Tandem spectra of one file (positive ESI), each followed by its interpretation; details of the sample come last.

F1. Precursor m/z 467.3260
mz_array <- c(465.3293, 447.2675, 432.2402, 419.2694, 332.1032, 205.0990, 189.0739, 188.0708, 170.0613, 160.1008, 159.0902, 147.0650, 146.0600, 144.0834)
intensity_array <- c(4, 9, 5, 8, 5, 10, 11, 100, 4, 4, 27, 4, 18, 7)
assignment <- c(NA, NA, NA, NA, NA, NA, NA, "C11H10NO2+", NA, NA, NA, NA, "C9H8NO+", NA)
-> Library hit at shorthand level: FA 18:2 amide of tryptophan | C29H42N2O3 | [M+H]+. Double-bond position and branching are not determined. tR 501 s.

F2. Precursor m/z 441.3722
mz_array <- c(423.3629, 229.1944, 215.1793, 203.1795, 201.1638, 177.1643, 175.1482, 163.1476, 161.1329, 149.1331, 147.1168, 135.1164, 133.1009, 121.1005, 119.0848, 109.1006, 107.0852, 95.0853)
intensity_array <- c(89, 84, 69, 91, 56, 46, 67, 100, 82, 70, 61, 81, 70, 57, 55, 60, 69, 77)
assignment <- c("C30H47O+", "C17H25+", "C16H23+", "C15H23+", "C15H21+", "C13H21+", "C13H19+", "C12H19+", "C12H17+", "C11H17+", "C11H15+", "C10H15+", "C10H13+", "C9H13+", "C9H11+", "C8H13+", "C8H11+", "C7H11+")
-> [M+H]+ of Soyaspongenol C (C30H48O2); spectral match. CC1(C)C=CC2(C)CCC3(C)C(=CCC4C5(C)CCC(O)C(C)(CO)C5CCC43C)C2C1. tR 467 s.

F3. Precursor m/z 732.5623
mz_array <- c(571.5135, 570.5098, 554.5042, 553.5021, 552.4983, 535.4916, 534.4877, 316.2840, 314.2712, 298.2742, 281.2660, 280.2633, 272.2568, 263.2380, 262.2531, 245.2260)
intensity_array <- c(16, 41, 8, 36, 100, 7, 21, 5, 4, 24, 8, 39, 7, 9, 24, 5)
assignment <- c(NA, "C34H68NO5+", NA, NA, "C34H66NO4+", NA, "C34H64NO3+", "C18H38NO3+", NA, "C18H36NO2+", NA, "C18H34NO+", NA, "C18H31O+", "C18H32N+", "C18H29+")
-> Ion C40H78NO10+, likely [M+H]+ of C40H77NO10; structure open. Class: Sphingolipids. Confidence 0.99. tR 580 s.

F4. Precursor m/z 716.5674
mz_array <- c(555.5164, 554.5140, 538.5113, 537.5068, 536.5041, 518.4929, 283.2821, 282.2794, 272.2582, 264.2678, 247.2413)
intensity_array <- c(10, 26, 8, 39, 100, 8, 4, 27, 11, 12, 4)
assignment <- c(NA, "C34H68NO4+", NA, NA, "C34H66NO3+", "C34H64NO2+", NA, "C18H36NO+", "C16H34NO2+", "C18H34N+", "C18H31+")
-> Ion C40H78NO9+, likely [M+H]+ of C40H77NO9; structure open. Confidence 0.99. tR 606 s.

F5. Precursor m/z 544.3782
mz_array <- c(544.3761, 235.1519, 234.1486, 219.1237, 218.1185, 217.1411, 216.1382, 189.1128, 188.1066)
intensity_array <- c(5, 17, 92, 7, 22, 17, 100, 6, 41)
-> Not annotated. tR 608 s.

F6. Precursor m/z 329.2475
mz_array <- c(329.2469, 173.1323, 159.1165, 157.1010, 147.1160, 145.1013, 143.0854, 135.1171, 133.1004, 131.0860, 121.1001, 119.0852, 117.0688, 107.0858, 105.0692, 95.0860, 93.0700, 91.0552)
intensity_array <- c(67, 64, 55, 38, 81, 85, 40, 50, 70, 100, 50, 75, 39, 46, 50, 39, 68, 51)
assignment <- c("C22H33O2+ (precursor)", "C13H17+", "C12H15+", "C12H13+", "C11H15+", "C11H13+", "C11H11+", "C10H15+", "C10H13+", "C10H11+", NA, "C9H11+", NA, "C8H11+", "C8H9+", "C7H11+", "C7H9+", NA)
-> Ion formula C22H33O2+; adduct and structure open. Confidence 1.00. tR 506 s.

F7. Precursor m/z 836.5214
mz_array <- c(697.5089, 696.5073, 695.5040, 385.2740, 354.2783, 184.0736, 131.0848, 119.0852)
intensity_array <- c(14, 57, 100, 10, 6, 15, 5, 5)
assignment <- c(NA, NA, "C47H67O4+", "C25H37O3+", NA, "C5H15NO4P+", "C10H11+", "C9H11+")
-> Ion formula C49H75NO8P+; adduct and structure open. Class: Glycerophospholipids. Confidence 0.97. tR 600 s.

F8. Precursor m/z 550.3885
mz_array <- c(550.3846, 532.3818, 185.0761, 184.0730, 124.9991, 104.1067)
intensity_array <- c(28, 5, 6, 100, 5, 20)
assignment <- c("C28H57NO7P+ (precursor)", NA, NA, "C5H15NO4P+", "C2H6O4P+", "C5H14NO+")
-> Fragments are those of a lysophosphatidylcholine. Mass fits LPC 20:1, C28H56NO7P, as [M+H]+. The chain is known only by its carbons and double bonds. tR 468 s.

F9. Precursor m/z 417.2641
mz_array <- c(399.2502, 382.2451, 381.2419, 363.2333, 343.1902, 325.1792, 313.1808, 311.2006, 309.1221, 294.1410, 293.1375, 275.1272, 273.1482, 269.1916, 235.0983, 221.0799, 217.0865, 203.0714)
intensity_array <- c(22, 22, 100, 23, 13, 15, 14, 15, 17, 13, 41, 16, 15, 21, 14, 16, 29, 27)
assignment <- c(NA, NA, "C25H33O3+", "C25H31O2+", "C21H27O4+", NA, "C20H25O3+", "C21H27O2+", NA, NA, "C16H21O5+", "C16H19O4+", "C17H21O3+", NA, NA, "C12H13O4+", "C13H13O3+", NA)
-> Ion formula C25H37O5+; adduct and structure open. Confidence 0.98. tR 492 s.
Chance of each structure for C25H36O5 [M+H]+: Colupox a, CC(C)=CCC1(CC=C(C)C)C(=O)C(C(=O)C(C)C)=C2OC(C(C)(C)O)CC2=C1O: 20% | CC(C)=CCC12CC3C(CC(C(C)(C)O)C3(C)C)(C(=O)C(C(=O)C(C)C)=C1O)C2=O: 3% | none of these: 77%

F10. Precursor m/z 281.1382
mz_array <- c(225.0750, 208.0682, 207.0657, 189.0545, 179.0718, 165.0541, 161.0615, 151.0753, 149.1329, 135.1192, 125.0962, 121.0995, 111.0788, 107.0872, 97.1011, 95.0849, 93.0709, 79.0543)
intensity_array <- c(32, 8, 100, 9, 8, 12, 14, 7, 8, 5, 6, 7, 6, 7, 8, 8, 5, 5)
assignment <- c("C11H13O5+", NA, "C11H11O4+", NA, NA, "C9H9O3+", NA, "C9H11O2+", "C11H17+", NA, "C8H13O+", NA, NA, NA, "C7H13+", "C7H11+", NA, "C6H7+")
-> Ion C15H21O5+, likely [M+H]+ of C15H20O5; structure open. Confidence 0.93. tR 460 s.

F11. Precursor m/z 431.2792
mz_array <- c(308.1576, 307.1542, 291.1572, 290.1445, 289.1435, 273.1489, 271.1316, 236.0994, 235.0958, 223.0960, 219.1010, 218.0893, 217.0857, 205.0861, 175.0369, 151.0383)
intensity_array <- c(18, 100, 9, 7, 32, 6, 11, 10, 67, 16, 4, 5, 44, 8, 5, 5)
assignment <- c(NA, "C17H23O5+", NA, NA, "C17H21O4+", "C17H21O3+", NA, NA, "C13H15O4+", "C12H15O4+", NA, NA, "C13H13O3+", NA, NA, NA)
-> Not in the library, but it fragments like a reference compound (CCC(C)C(=O)C1C(=O)C(C)=C2OC(C(C)(O)CCC=C(C)C)CC2(CC=C(C)C)C1=O) offset by -14.0157 = -CH2. That gives C26H38O5 ([M+H]+). The link is tentative. tR 477 s.

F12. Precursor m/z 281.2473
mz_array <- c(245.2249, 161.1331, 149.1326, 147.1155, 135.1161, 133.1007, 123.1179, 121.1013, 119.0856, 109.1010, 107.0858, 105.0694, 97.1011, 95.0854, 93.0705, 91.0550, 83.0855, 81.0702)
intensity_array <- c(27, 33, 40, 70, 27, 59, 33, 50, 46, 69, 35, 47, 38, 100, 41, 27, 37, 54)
assignment <- c(NA, NA, "C11H17+", NA, "C10H15+", "C10H13+", NA, "C9H13+", "C9H11+", "C8H13+", "C8H11+", "C8H9+", "C7H13+", "C7H11+", "C7H9+", "C7H7+", "C6H11+", "C6H9+")
-> Ion formula C18H33O2+; adduct and structure open. Class: Fatty Acyls. Confidence 1.00. tR 514 s.

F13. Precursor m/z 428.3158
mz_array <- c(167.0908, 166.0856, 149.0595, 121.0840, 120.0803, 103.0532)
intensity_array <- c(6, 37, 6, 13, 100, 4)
assignment <- c(NA, "C9H12NO2+", "C9H9O2+", NA, "C8H10N+", "C8H7+")
-> C27H41NO3, seen as [M+H]+: FA 18:2 amide of phenylalanine. Double-bond position and branching are not determined. tR 513 s.

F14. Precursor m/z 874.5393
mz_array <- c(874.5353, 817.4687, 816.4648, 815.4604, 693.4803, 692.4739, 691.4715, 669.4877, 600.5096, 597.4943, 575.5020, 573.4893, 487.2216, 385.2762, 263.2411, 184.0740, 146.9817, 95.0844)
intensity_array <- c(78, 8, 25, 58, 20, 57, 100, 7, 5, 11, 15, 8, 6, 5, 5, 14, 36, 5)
assignment <- c("C50H78NNaO8P+ (precursor)", NA, NA, "C47H69NaO8P+", NA, NA, NA, NA, NA, NA, NA, "C37H65O4+", "C25H37NaO6P+", NA, NA, NA, "C2H5NaO4P+", NA)
-> [M+Na]+ of PC 42:11, C50H78NO8P. Confidence 0.95. tR 601 s.

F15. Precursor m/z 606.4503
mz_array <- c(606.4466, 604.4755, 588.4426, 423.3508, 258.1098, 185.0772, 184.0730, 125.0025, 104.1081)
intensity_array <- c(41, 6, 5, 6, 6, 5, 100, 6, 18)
assignment <- c("C32H65NO7P+ (precursor)", NA, NA, NA, "C8H21NO6P+", NA, "C5H15NO4P+", NA, NA)
-> Level 3: LPC 24:1 | C32H64NO7P | [M+H]+. tR 551 s.

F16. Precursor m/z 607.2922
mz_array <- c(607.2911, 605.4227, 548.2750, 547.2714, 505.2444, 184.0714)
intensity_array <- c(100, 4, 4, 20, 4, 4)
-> No confident match or formula. tR 569 s.

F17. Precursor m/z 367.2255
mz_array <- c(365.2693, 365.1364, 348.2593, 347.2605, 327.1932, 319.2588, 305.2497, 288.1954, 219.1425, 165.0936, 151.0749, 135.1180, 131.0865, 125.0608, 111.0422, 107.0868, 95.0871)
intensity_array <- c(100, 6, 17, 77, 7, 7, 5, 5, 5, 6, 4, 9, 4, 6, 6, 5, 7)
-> No annotation. tR 437 s.

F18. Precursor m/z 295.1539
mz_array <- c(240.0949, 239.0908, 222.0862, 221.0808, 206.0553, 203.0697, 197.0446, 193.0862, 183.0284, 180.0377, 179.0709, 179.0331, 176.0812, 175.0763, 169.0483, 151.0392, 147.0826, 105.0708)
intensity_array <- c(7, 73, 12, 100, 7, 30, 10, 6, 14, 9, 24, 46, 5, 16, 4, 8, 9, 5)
assignment <- c(NA, "C12H15O5+", NA, "C12H13O4+", NA, NA, "C9H9O5+", "C11H13O3+", "C8H7O5+", NA, "C10H11O3+", "C9H7O4+", NA, NA, NA, "C8H7O3+", NA, "C8H9+")
-> Ion C16H23O5+, likely [M+H]+ of C16H22O5; structure open. Confidence 0.98. tR 476 s.

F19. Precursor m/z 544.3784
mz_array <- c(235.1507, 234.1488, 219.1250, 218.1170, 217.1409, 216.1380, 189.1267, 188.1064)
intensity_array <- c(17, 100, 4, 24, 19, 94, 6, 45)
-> No confident match or formula. tR 609 s.

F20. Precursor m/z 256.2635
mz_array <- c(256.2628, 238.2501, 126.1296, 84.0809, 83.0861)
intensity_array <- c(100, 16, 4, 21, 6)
assignment <- c("C16H34NO+ (precursor)", NA, NA, "C5H10N+", "C6H11+")
-> Ion C16H34NO+, likely [M+H]+ of C16H33NO; structure open. Confidence 0.95. tR 550 s.

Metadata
Source given for the study: food metagenome
Acquired on: maXis
Preparation in this study: Ethanol extraction of food samples; C18 reversed-phase UHPLC, Bruker maXis Impact QTOF, positive-mode data-dependent LC-MS/MS.
Material: Grain_mixtures_zoo_foods_other_plant
Extract: ethanol
Food description: mazuri flamingo breeder diet 39
Method: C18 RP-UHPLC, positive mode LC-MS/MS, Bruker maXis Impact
Data set: GFOP - Food - Plate22 grain complex
MassIVE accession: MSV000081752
